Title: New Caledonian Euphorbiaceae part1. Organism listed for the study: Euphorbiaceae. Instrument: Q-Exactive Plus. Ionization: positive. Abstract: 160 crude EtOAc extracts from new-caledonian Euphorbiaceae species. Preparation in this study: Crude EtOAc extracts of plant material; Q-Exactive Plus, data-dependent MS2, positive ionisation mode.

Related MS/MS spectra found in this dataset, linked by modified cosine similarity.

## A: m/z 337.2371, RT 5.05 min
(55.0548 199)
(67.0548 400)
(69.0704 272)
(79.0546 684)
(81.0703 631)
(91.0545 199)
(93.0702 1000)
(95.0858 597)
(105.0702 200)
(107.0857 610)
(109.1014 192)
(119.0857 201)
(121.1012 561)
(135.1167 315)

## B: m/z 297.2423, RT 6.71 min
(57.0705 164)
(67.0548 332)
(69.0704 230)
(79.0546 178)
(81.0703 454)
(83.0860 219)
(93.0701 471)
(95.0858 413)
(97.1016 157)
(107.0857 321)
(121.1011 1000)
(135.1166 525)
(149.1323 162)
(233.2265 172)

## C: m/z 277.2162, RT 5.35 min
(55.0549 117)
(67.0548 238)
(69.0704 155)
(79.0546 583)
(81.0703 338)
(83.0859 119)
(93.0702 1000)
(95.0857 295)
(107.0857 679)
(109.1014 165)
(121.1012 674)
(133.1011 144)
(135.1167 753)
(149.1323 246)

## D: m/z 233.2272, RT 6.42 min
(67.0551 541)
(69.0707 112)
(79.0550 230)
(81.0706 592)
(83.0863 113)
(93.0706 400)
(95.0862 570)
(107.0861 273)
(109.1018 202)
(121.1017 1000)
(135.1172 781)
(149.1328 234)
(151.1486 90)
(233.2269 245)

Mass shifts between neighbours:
A - C: 60.0210 (+C2H4O2)
C - D: 43.9890 (+CO2)
B - D: 64.0151 (+CH4O3)

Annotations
C: [M+H-H2O]+ of FA 18:3;O, C18H30O3; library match, given at the level the spectrum supports. Class: fatty acid.
A: Prostaglandin H1, C20H34O5, [M+H-H2O]+, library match (level 2). SMILES CCCCCC(O)C=CC1C2CC(OO2)C1CCCCCCC(=O)O. Compound class: Lipids and lipid-like molecules > Fatty Acyls.
D: Propagated from C (-CO2): C17H29+.
B: Level 3: C18H32O3 | [M+H]+ | FA 18:2;O or isomer. (fatty acid)
